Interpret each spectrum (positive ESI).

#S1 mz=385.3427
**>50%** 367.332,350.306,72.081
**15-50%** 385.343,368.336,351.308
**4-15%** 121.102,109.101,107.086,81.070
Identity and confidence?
Ion C22H45N2O3+, likely [M+H]+ of C22H44N2O3; structure open. Confidence 0.95. RT = 248 s.
Annotated peaks: 385.343: C22H45N2O3+ precursor; 367.332: C22H43N2O2+; 350.306: C22H40NO2+; 121.102: C9H13+; 109.101: C8H13+; 107.086: C8H11+; 81.070: C6H9+; 72.081: C4H10N+

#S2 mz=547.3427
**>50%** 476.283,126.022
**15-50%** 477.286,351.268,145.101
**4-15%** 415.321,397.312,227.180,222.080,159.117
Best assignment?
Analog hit: Taurocholic acid | CC(CCC(=O)NCCS(=O)(=O)O)C1CCC2C3C(O)CC4CC(O)CCC4(C)C3CC(O)C12C | [M+NH4]+ | delta +14.0157 | +CH2. 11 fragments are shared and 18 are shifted. That gives C27H47NO7S ([M+NH4]+). Treat the relationship as a lead only. RT = 230 s.
Annotated peaks: 476.283: C27H42NO4S+; 227.180: C17H23+; 222.080: C8H16NO4S+; 159.117: C12H15+; 145.101: C11H13+; 126.022: C2H8NO3S+

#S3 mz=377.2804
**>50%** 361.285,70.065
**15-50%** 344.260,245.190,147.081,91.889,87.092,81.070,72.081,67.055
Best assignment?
The ion is C22H37N2O3+. Confidence 0.92. RT = 232 s.
Annotated peaks: 245.190: C17H25O+; 147.081: C10H11O+; 87.092: C4H11N2+; 81.070: C6H9+; 72.081: C4H10N+; 70.065: C4H8N+; 67.055: C5H7+

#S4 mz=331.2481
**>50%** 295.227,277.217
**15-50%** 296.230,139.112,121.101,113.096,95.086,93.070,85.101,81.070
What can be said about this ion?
Ion C18H35O5+, likely [M+H]+ of C18H34O5; structure open. Confidence 0.95. RT = 245 s.
Annotated peaks: 295.227: C18H31O3+; 277.217: C18H29O2+; 139.112: C9H15O+; 121.101: C9H13+; 113.096: C7H13O+; 95.086: C7H11+; 93.070: C7H9+; 85.101: C6H13+; 81.070: C6H9+

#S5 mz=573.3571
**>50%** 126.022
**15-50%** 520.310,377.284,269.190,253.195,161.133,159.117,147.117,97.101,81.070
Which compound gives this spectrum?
Ion C29H53N2O7S+, likely [M+NH4]+ of C29H49NO7S; structure open. Likely class: Steroids and steroid derivatives. Confidence 0.87. RT = 230 s.
Annotated peaks: 520.310: C29H46NO5S+; 269.190: C19H25O+; 253.195: C19H25+; 161.133: C12H17+; 159.117: C12H15+; 147.117: C11H15+; 126.022: C2H8NO3S+; 97.101: C7H13+; 81.070: C6H9+

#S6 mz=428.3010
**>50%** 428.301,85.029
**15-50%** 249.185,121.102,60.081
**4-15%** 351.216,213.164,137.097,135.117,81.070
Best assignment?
CAR 16:2;O2, C23H41NO6, [M+H]+; acylcarnitine by its class-specific fragments. The places of the oxygens and of any double bond are not determined. RT = 240 s.
Annotated peaks: 428.301: C23H42NO6+ precursor; 351.216: C20H31O5+; 249.185: C16H25O2+; 213.164: C16H21+; 137.097: C9H13O+; 135.117: C10H15+; 121.102: C9H13+; 85.029: C4H5O2+; 81.070: C6H9+; 60.081: C3H10N+

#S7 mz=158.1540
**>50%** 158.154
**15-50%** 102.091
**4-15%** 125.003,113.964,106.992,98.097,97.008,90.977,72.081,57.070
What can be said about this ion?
The ion is C9H20NO+. Confidence 1.00. RT = 244 s.
Annotated peaks: 158.154: C9H20NO+ precursor; 102.091: C5H12NO+; 98.097: C6H12N+; 72.081: C4H10N+; 57.070: C4H9+

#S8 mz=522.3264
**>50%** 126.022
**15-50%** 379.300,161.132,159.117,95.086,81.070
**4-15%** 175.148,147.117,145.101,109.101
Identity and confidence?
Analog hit: (((7a,12b)-7,12-dihydroxy-24-oxocholan-24-yl)amino)ethanesulfonic acid | CC(CCC(=O)NCCS(=O)(=O)O)C1CCC2C3C(O)CC4CCCCC4(C)C3CC(O)C12C | [M+H-2H2O]+ | delta +58.0419 | +C3H6O. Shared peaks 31, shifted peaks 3. Ion formula C29H48NO5S+. The scaffold is a hypothesis. RT = 230 s.
Annotated peaks: 379.300: C27H39O+; 175.148: C13H19+; 161.132: C12H17+; 159.117: C12H15+; 147.117: C11H15+; 145.101: C11H13+; 126.022: C2H8NO3S+; 109.101: C8H13+; 95.086: C7H11+; 81.070: C6H9+

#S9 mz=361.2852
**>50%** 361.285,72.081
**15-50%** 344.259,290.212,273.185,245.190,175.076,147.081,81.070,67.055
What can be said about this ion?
The ion is C22H37N2O2+. Confidence 0.99. RT = 237 s.
Annotated peaks: 361.285: C22H37N2O2+ precursor; 344.259: C22H34NO2+; 290.212: C18H28NO2+; 273.185: C18H25O2+; 245.190: C17H25O+; 175.076: C11H11O2+; 147.081: C10H11O+; 81.070: C6H9+; 72.081: C4H10N+; 67.055: C5H7+

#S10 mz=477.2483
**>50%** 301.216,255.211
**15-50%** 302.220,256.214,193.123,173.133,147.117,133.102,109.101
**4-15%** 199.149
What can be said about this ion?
The ion is C26H37O8+. Confidence 0.96. RT = 240 s.
Annotated peaks: 301.216: C20H29O2+; 255.211: C19H27+; 199.149: C15H19+; 193.123: C12H17O2+; 173.133: C13H17+; 147.117: C11H15+; 133.102: C10H13+; 109.101: C8H13+

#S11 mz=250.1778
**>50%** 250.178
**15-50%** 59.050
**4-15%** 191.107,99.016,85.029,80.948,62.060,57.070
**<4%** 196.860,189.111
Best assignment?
The ion is C13H25NNaO2+. This ion alone may not settle the call. Confidence 0.98. RT = 247 s.
Annotated peaks: 250.178: C13H25NNaO2+ precursor; 85.029: C4H5O2+; 62.060: C2H8NO+; 59.050: C3H7O+; 57.070: C4H9+

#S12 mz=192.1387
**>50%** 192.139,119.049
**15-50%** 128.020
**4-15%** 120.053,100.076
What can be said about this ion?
The ion is C12H18NO+. Likely class: Benzene and substituted derivatives. Confidence 1.00. RT = 238 s.
Annotated peaks: 192.139: C12H18NO+ precursor; 119.049: C8H7O+; 100.076: C5H10NO+

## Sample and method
Species: Mus musculus
Mass spectrometer: Q Exactive
Study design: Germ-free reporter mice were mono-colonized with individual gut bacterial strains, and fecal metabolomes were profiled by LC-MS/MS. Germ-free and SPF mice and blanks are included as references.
Sample metadata: material: feces; treatment: none (germ-free); genotype: germ-free
Study: Mono-Colonized GF Reporter Mice
